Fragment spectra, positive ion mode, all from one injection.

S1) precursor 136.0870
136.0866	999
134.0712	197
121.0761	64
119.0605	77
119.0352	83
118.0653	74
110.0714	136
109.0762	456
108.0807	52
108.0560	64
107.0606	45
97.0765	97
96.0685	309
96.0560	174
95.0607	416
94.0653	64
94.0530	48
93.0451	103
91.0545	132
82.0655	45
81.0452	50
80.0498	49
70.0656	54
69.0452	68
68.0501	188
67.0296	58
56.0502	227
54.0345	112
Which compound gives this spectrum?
Composition C7H10N3+; not identified further. Confidence 1.00. Observed at 5.1 min.
Peak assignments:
54.0345 C3H4N+ (loss of C4H6N2)
56.0502 C3H6N+ (loss of C4H4N2)
67.0296 C3H3N2+ (loss of C4H7N)
68.0501 C4H6N+ (loss of C3H4N2)
69.0452 C3H5N2+ (loss of C4H5N)
70.0656 C4H8N+ (loss of C3H2N2)
80.0498 C5H6N+ (loss of C2H4N2)
81.0452 C4H5N2+ (loss of C3H5N)
82.0655 C5H8N+ (loss of C2H2N2)
93.0451 C5H5N2+ (loss of C2H5N)
94.0530 C5H6N2+•
94.0653 C6H8N+ (loss of CH2N2)
95.0607 C5H7N2+ (loss of C2H3N)
96.0560 C4H6N3+ (loss of C3H4)
97.0765 C5H9N2+ (loss of C2HN)
107.0606 C6H7N2+ (loss of CH3N)
108.0560 C5H6N3+ (loss of C2H4)
109.0762 C6H9N2+ (loss of HCN)
110.0714 C5H8N3+ (loss of C2H2)
119.0605 C7H7N2+ (loss of NH3)
136.0866 precursor

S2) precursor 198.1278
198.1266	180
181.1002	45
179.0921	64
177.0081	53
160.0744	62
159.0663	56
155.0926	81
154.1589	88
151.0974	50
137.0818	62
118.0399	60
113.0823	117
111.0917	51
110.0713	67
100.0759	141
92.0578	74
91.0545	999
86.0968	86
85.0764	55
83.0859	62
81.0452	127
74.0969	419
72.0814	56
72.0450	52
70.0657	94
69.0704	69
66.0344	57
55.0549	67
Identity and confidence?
Composition C14H16N+; not identified further. Confidence 1.00. Observed at 5.1 min.
Peak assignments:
55.0549 C4H7+ (loss of C10H9N)
66.0344 C4H4N+ (loss of C10H12)
69.0704 C5H9+ (loss of C9H7N)
70.0657 C4H8N+ (loss of C10H8)
72.0814 C4H10N+ (loss of C10H6)
83.0859 C6H11+ (loss of C8H5N)
91.0545 C7H7+ (loss of C7H9N)
198.1266 precursor

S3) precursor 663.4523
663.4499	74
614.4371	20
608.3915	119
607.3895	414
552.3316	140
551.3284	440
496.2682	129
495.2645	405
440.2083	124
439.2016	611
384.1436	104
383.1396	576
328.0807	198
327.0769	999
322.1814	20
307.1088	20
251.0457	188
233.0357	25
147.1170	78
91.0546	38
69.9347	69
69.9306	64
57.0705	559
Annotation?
[M+H]+ of C42H63O4P. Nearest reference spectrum Tris(2,4-di-tert-butylphenyl)phosphate, CC(C)(C)c1ccc(OP(=O)(Oc2ccc(C(C)(C)C)cc2C(C)(C)C)Oc2ccc(C(C)(C)C)cc2C(C)(C)C)c(C(C)(C)C)c1; the fit is partial, so an isomer is as likely. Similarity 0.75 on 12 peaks. Observed at 5.3 min.
Peak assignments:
327.0769 C18H16O4P+
383.1396 C22H24O4P+
439.2016 C26H32O4P+
495.2645 C30H40O4P+ (loss of C12H24)
551.3284 C34H48O4P+ (loss of C8H16)
607.3895 C38H56O4P+ (loss of C4H8)
663.4499 precursor

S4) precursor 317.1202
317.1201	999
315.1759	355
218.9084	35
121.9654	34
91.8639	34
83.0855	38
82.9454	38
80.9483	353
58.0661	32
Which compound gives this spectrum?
Unknown. Observed at 5.2 min.

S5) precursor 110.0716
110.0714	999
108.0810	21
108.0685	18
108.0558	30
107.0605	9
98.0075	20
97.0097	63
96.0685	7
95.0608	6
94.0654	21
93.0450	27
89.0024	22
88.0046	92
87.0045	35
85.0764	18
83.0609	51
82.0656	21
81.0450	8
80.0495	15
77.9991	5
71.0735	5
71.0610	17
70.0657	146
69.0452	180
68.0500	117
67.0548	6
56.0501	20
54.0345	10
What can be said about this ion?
Composition C5H8N3+; not identified further. Confidence 1.00. Observed at 5.3 min.
Peak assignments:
54.0345 C3H4N+ (loss of C2H4N2)
56.0501 C3H6N+ (loss of C2H2N2)
68.0500 C4H6N+ (loss of CH2N2)
69.0452 C3H5N2+ (loss of C2H3N)
70.0657 C4H8N+ (loss of CN2)
71.0610 C3H7N2+ (loss of C2HN)
81.0450 C4H5N2+ (loss of CH3N)
83.0609 C4H7N2+ (loss of HCN)
93.0450 C5H5N2+ (loss of NH3)

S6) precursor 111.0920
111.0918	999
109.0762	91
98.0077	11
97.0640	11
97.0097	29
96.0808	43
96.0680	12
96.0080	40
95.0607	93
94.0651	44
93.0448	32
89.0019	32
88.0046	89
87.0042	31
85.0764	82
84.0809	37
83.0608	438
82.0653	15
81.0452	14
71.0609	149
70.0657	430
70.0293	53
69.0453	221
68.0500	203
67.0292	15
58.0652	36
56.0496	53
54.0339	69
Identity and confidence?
Composition C6H11N2+; not identified further. Confidence 0.95. Observed at 5.1 min.
Peak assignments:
54.0339 C3H4N+ (loss of C3H7N)
56.0496 C3H6N+ (loss of C3H5N)
58.0652 C3H8N+ (loss of C3H3N)
68.0500 C4H6N+ (loss of C2H5N)
69.0453 C3H5N2+ (loss of C3H6)
70.0657 C4H8N+ (loss of C2H3N)
71.0609 C3H7N2+ (loss of C3H4)
83.0608 C4H7N2+ (loss of C2H4)
84.0809 C5H10N+ (loss of HCN)
85.0764 C4H9N2+ (loss of C2H2)
94.0651 C6H8N+ (loss of NH3)
95.0607 C5H7N2+ (loss of CH4)
111.0918 precursor

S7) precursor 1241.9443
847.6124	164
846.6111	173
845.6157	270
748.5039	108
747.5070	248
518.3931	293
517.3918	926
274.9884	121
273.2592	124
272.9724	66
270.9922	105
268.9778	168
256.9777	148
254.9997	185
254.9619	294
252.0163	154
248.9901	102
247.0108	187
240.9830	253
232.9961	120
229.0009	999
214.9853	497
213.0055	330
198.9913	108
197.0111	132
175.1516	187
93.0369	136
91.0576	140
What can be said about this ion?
Unassigned. Observed at 5.0 min.

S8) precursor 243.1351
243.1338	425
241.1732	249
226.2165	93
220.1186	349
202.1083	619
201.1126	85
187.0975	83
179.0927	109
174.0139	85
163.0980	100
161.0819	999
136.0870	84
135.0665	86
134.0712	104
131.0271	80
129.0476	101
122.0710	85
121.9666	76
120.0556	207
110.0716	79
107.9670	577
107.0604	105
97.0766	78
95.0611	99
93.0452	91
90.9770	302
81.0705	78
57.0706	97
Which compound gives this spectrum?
Composition C12H15N6+; not identified further. Another ion of the same compound would help confirm this. Confidence 0.96. Observed at 5.3 min.
Peak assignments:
57.0706 C4H9+ (loss of C8H6N6)
81.0705 C6H9+ (loss of C6H6N6)
93.0452 C5H5N2+ (loss of C7H10N4)
95.0611 C5H7N2+ (loss of C7H8N4)
97.0766 C5H9N2+ (loss of C7H6N4)
107.0604 C6H7N2+ (loss of C6H8N4)
110.0716 C5H8N3+ (loss of C7H7N3)
120.0556 C6H6N3+ (loss of C6H9N3)
122.0710 C6H8N3+ (loss of C6H7N3)
134.0712 C7H8N3+ (loss of C5H7N3)
135.0665 C6H7N4+ (loss of C6H8N2)
136.0870 C7H10N3+ (loss of C5H5N3)
161.0819 C8H9N4+ (loss of C4H6N2)
163.0980 C8H11N4+ (loss of C4H4N2)
187.0975 C10H11N4+ (loss of C2H4N2)
201.1126 C11H13N4+ (loss of CH2N2)
202.1083 C10H12N5+ (loss of C2H3N)
243.1338 precursor

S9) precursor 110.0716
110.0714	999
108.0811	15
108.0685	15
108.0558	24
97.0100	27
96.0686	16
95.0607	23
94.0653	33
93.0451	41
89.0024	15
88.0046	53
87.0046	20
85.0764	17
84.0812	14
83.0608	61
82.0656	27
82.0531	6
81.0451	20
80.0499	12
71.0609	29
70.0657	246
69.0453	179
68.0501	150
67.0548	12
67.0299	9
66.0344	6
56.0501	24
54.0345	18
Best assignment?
Composition C5H8N3+; not identified further. Confidence 1.00. Observed at 5.1 min.
Peak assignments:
54.0345 C3H4N+ (loss of C2H4N2)
56.0501 C3H6N+ (loss of C2H2N2)
68.0501 C4H6N+ (loss of CH2N2)
69.0453 C3H5N2+ (loss of C2H3N)
70.0657 C4H8N+ (loss of CN2)
71.0609 C3H7N2+ (loss of C2HN)
81.0451 C4H5N2+ (loss of CH3N)
83.0608 C4H7N2+ (loss of HCN)
93.0451 C5H5N2+ (loss of NH3)

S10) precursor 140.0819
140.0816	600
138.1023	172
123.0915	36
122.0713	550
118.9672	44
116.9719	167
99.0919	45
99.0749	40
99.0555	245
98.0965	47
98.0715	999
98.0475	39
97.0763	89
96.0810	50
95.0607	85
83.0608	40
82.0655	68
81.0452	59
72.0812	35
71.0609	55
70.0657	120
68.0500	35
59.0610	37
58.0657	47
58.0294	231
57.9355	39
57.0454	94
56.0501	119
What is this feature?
Composition C6H10N3O+; not identified further. Confidence 0.99. Observed at 5.2 min.
Peak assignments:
56.0501 C3H6N+ (loss of C3H4N2O)
57.0454 C2H5N2+ (loss of C4H5NO)
58.0294 C2H4NO+ (loss of C4H6N2)
58.0657 C3H8N+ (loss of C3H2N2O)
70.0657 C4H8N+ (loss of C2H2N2O)
71.0609 C3H7N2+ (loss of C3H3NO)
81.0452 C4H5N2+ (loss of C2H5NO)
82.0655 C5H8N+ (loss of CH2N2O)
95.0607 C5H7N2+ (loss of CH3NO)
97.0763 C5H9N2+ (loss of HNCO)
98.0715 C4H8N3+ (loss of C2H2O)
99.0555 C4H7N2O+ (loss of C2H3N)
122.0713 C6H8N3+ (loss of H2O)
140.0816 precursor

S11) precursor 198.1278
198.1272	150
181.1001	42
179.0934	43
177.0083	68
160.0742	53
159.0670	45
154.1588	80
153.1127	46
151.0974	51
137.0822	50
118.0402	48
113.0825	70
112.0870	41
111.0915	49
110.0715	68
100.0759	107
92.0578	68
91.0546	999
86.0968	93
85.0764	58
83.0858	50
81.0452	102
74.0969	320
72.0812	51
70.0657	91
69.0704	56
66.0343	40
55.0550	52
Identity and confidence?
Composition C14H16N+; not identified further. Confidence 1.00. Observed at 5.3 min.
Peak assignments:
55.0550 C4H7+ (loss of C10H9N)
66.0343 C4H4N+ (loss of C10H12)
69.0704 C5H9+ (loss of C9H7N)
70.0657 C4H8N+ (loss of C10H8)
72.0812 C4H10N+ (loss of C10H6)
83.0858 C6H11+ (loss of C8H5N)
91.0546 C7H7+ (loss of C7H9N)
198.1272 precursor

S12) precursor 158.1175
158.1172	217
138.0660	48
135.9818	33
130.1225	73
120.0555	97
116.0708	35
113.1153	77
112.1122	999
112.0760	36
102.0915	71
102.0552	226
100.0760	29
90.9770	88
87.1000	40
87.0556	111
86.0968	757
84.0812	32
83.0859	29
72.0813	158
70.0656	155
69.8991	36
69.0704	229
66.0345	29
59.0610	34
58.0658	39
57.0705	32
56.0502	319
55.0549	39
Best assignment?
C8H16NO2+; most likely C8H15NO2 as [M+H]+. No structure assigned. Confidence 0.85. Observed at 5.2 min.
Candidates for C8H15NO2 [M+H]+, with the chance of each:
2-(ethenylamino)-4-methylpentanoic acid, C=CNC(CC(C)C)C(=O)O: 13%
2-methyl-4-(2-methylpropyl)-1,3-oxazolidin-5-one, CC(C)CC1NC(C)OC1=O: 4%
something else: 83%
Peak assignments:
56.0502 C3H6N+ (loss of C5H10O2)
69.0704 C5H9+ (loss of C3H7NO2)
70.0656 C4H8N+ (loss of C4H8O2)
72.0813 C4H10N+ (loss of C4H6O2)
86.0968 C5H12N+ (loss of C3H4O2)
102.0552 C4H8NO2+ (loss of C4H8)
102.0915 C5H12NO+ (loss of C3H4O)
112.1122 C7H14N+ (loss of CH2O2)
130.1225 C7H16NO+ (loss of CO)
158.1172 precursor

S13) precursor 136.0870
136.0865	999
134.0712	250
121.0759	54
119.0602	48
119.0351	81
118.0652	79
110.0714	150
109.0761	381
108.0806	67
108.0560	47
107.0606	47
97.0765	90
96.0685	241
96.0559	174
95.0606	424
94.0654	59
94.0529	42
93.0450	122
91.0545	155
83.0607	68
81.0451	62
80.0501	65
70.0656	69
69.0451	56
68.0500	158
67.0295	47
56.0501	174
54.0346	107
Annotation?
Composition C7H10N3+; not identified further. Confidence 0.97. Observed at 5.3 min.
Peak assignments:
54.0346 C3H4N+ (loss of C4H6N2)
56.0501 C3H6N+ (loss of C4H4N2)
67.0295 C3H3N2+ (loss of C4H7N)
68.0500 C4H6N+ (loss of C3H4N2)
69.0451 C3H5N2+ (loss of C4H5N)
70.0656 C4H8N+ (loss of C3H2N2)
80.0501 C5H6N+ (loss of C2H4N2)
81.0451 C4H5N2+ (loss of C3H5N)
83.0607 C4H7N2+ (loss of C3H3N)
93.0450 C5H5N2+ (loss of C2H5N)
94.0654 C6H8N+ (loss of CH2N2)
95.0606 C5H7N2+ (loss of C2H3N)
96.0559 C4H6N3+ (loss of C3H4)
97.0765 C5H9N2+ (loss of C2HN)
107.0606 C6H7N2+ (loss of CH3N)
108.0560 C5H6N3+ (loss of C2H4)
109.0761 C6H9N2+ (loss of HCN)
110.0714 C5H8N3+ (loss of C2H2)
119.0602 C7H7N2+ (loss of NH3)
136.0865 precursor

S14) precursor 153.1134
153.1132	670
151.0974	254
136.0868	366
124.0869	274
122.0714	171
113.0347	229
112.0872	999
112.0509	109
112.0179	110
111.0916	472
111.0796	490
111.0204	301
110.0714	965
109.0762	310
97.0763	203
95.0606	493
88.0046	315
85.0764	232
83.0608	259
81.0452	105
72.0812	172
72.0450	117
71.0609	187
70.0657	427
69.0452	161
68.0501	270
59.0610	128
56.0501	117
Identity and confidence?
Composition C7H13N4+; not identified further. Confidence 0.98. Observed at 5.2 min.
Peak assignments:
56.0501 C3H6N+ (loss of C4H7N3)
59.0610 C2H7N2+ (loss of C5H6N2)
68.0501 C4H6N+ (loss of C3H7N3)
69.0452 C3H5N2+ (loss of C4H8N2)
70.0657 C4H8N+ (loss of C3H5N3)
71.0609 C3H7N2+ (loss of C4H6N2)
72.0812 C4H10N+ (loss of C3H3N3)
81.0452 C4H5N2+ (loss of C3H8N2)
83.0608 C4H7N2+ (loss of C3H6N2)
85.0764 C4H9N2+ (loss of C3H4N2)
95.0606 C5H7N2+ (loss of C2H6N2)
97.0763 C5H9N2+ (loss of C2H4N2)
109.0762 C6H9N2+ (loss of CH4N2)
110.0714 C5H8N3+ (loss of C2H5N)
111.0916 C6H11N2+ (loss of CH2N2)
112.0872 C5H10N3+ (loss of C2H3N)
122.0714 C6H8N3+ (loss of CH5N)
124.0869 C6H10N3+ (loss of CH3N)
136.0868 C7H10N3+ (loss of NH3)
153.1132 precursor

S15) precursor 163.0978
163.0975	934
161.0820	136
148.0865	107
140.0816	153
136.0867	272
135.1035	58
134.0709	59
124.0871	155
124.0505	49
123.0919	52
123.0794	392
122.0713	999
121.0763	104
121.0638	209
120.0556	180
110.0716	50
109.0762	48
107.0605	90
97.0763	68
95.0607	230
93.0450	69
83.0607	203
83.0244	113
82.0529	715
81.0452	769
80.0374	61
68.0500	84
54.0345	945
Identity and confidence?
Composition C8H11N4+; not identified further. Confidence 1.00. Observed at 5.2 min.
Peak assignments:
54.0345 C3H4N+ (loss of C5H7N3)
68.0500 C4H6N+ (loss of C4H5N3)
81.0452 C4H5N2+ (loss of C4H6N2)
83.0607 C4H7N2+ (loss of C4H4N2)
93.0450 C5H5N2+ (loss of C3H6N2)
95.0607 C5H7N2+ (loss of C3H4N2)
97.0763 C5H9N2+ (loss of C3H2N2)
107.0605 C6H7N2+ (loss of C2H4N2)
109.0762 C6H9N2+ (loss of C2H2N2)
110.0716 C5H8N3+ (loss of C3H3N)
120.0556 C6H6N3+ (loss of C2H5N)
121.0638 C6H7N3+•
121.0763 C7H9N2+ (loss of CH2N2)
122.0713 C6H8N3+ (loss of C2H3N)
123.0794 C6H9N3+•
123.0919 C7H11N2+ (loss of CN2)
124.0871 C6H10N3+ (loss of C2HN)
134.0709 C7H8N3+ (loss of CH3N)
136.0867 C7H10N3+ (loss of HCN)
163.0975 precursor

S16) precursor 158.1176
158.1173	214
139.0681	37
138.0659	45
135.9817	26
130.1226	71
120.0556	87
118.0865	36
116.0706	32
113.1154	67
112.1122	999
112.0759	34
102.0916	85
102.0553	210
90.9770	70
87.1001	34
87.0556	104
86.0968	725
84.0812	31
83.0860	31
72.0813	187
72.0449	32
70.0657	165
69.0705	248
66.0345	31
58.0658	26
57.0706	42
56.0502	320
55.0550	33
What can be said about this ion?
C8H16NO2+; most likely C8H15NO2 as [M+H]+. No structure assigned. Confidence 0.86. Observed at 5.1 min.
Candidates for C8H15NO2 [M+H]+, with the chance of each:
2-(ethenylamino)-4-methylpentanoic acid, C=CNC(CC(C)C)C(=O)O: 13%
2-methyl-4-(2-methylpropyl)-1,3-oxazolidin-5-one, CC(C)CC1NC(C)OC1=O: 4%
something else: 83%
Peak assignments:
56.0502 C3H6N+ (loss of C5H10O2)
57.0706 C4H9+ (loss of C4H7NO2)
69.0705 C5H9+ (loss of C3H7NO2)
70.0657 C4H8N+ (loss of C4H8O2)
72.0813 C4H10N+ (loss of C4H6O2)
86.0968 C5H12N+ (loss of C3H4O2)
102.0553 C4H8NO2+ (loss of C4H8)
102.0916 C5H12NO+ (loss of C3H4O)
112.1122 C7H14N+ (loss of CH2O2)
130.1226 C7H16NO+ (loss of CO)
158.1173 precursor

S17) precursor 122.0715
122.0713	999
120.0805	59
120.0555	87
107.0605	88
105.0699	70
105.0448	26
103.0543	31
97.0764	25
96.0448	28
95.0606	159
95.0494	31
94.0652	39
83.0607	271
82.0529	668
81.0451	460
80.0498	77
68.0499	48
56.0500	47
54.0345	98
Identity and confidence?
Composition C6H8N3+; not identified further. Confidence 0.99. Observed at 5.3 min.
Peak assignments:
54.0345 C3H4N+ (loss of C3H4N2)
56.0500 C3H6N+ (loss of C3H2N2)
68.0499 C4H6N+ (loss of C2H2N2)
80.0498 C5H6N+ (loss of CH2N2)
81.0451 C4H5N2+ (loss of C2H3N)
83.0607 C4H7N2+ (loss of C2HN)
95.0606 C5H7N2+ (loss of HCN)
122.0713 precursor

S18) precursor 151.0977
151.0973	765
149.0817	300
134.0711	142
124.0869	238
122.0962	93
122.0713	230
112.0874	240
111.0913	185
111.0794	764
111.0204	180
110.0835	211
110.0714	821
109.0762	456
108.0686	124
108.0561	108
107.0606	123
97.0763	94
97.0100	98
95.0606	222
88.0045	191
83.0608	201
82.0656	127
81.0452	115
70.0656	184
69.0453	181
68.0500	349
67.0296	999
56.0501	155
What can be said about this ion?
Composition C7H11N4+; not identified further. Confidence 0.91. Observed at 5.3 min.
Peak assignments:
56.0501 C3H6N+ (loss of C4H5N3)
67.0296 C3H3N2+ (loss of C4H8N2)
68.0500 C4H6N+ (loss of C3H5N3)
69.0453 C3H5N2+ (loss of C4H6N2)
70.0656 C4H8N+ (loss of C3H3N3)
81.0452 C4H5N2+ (loss of C3H6N2)
82.0656 C5H8N+ (loss of C2H3N3)
83.0608 C4H7N2+ (loss of C3H4N2)
95.0606 C5H7N2+ (loss of C2H4N2)
97.0763 C5H9N2+ (loss of C2H2N2)
107.0606 C6H7N2+ (loss of CH4N2)
108.0561 C5H6N3+ (loss of C2H5N)
108.0686 C6H8N2+•
109.0762 C6H9N2+ (loss of CH2N2)
110.0714 C5H8N3+ (loss of C2H3N)
111.0913 C6H11N2+ (loss of CN2)
112.0874 C5H10N3+ (loss of C2HN)
122.0713 C6H8N3+ (loss of CH3N)
124.0869 C6H10N3+ (loss of HCN)
134.0711 C7H8N3+ (loss of NH3)
151.0973 precursor

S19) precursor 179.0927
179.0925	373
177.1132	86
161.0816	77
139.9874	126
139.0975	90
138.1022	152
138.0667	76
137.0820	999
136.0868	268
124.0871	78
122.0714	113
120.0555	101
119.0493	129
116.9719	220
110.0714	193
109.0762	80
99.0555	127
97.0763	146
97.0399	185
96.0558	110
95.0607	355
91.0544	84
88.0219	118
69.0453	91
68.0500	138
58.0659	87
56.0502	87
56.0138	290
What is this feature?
Composition C8H11N4O+; not identified further. Confidence 0.98. Observed at 5.2 min.
Peak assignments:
56.0138 C2H2NO+ (loss of C6H9N3)
56.0502 C3H6N+ (loss of C5H5N3O)
58.0659 C3H8N+ (loss of C5H3N3O)
68.0500 C4H6N+ (loss of C4H5N3O)
69.0453 C3H5N2+ (loss of C5H6N2O)
95.0607 C5H7N2+ (loss of C3H4N2O)
96.0558 C4H6N3+ (loss of C4H5NO)
97.0399 C4H5N2O+ (loss of C4H6N2)
97.0763 C5H9N2+ (loss of C3H2N2O)
99.0555 C4H7N2O+ (loss of C4H4N2)
109.0762 C6H9N2+ (loss of C2H2N2O)
110.0714 C5H8N3+ (loss of C3H3NO)
120.0555 C6H6N3+ (loss of C2H5NO)
122.0714 C6H8N3+ (loss of C2H3NO)
124.0871 C6H10N3+ (loss of C2HNO)
136.0868 C7H10N3+ (loss of HNCO)
137.0820 C6H9N4+ (loss of C2H2O)
138.0667 C6H8N3O+ (loss of C2H3N)
161.0816 C8H9N4+ (loss of H2O)
179.0925 precursor

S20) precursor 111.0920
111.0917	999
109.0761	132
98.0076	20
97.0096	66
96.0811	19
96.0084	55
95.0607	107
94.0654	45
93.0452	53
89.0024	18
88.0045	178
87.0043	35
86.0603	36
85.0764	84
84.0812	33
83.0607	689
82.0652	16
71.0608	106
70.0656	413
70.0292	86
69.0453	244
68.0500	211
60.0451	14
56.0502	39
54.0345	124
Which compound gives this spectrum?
Composition C6H11N2+; not identified further. Confidence 0.95. Observed at 5.3 min.
Peak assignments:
54.0345 C3H4N+ (loss of C3H7N)
56.0502 C3H6N+ (loss of C3H5N)
68.0500 C4H6N+ (loss of C2H5N)
69.0453 C3H5N2+ (loss of C3H6)
70.0656 C4H8N+ (loss of C2H3N)
71.0608 C3H7N2+ (loss of C3H4)
83.0607 C4H7N2+ (loss of C2H4)
84.0812 C5H10N+ (loss of HCN)
85.0764 C4H9N2+ (loss of C2H2)
94.0654 C6H8N+ (loss of NH3)
95.0607 C5H7N2+ (loss of CH4)
111.0917 precursor

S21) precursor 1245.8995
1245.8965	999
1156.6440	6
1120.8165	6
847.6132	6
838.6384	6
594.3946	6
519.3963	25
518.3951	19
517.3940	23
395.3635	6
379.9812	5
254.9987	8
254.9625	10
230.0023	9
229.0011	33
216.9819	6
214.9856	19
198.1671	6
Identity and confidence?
Unknown. Observed at 5.2 min.

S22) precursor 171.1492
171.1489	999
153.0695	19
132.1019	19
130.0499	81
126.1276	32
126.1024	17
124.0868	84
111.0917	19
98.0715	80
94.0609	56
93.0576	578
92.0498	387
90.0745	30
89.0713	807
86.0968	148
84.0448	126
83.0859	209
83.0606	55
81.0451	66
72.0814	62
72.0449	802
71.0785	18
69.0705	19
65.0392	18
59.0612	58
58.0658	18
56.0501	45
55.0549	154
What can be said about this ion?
C9H19N2O+; most likely C9H18N2O as [M+H]+. No structure assigned. Confidence 0.90. Observed at 5.1 min.
Candidates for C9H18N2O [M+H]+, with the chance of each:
3-Cyclohexyl-1,1-dimethylurea, CN(C)C(=O)NC1CCCCC1: 36%
something else: 64%
Peak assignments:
55.0549 C4H7+ (loss of C5H12N2O)
56.0501 C3H6N+ (loss of C6H13NO)
59.0612 C2H7N2+ (loss of C7H12O)
72.0449 C3H6NO+ (loss of C6H13N)
72.0814 C4H10N+ (loss of C5H9NO)
81.0451 C4H5N2+ (loss of C5H14O)
83.0606 C4H7N2+ (loss of C5H12O)
83.0859 C6H11+ (loss of C3H8N2O)
84.0448 C4H6NO+ (loss of C5H13N)
86.0968 C5H12N+ (loss of C4H7NO)
89.0713 C3H9N2O+ (loss of C6H10)
92.0498 C6H6N+ (loss of C3H13NO)
93.0576 C6H7N+•
171.1489 precursor

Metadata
Acquired on: Q Exactive Plus
Run type: pooled QC
Method: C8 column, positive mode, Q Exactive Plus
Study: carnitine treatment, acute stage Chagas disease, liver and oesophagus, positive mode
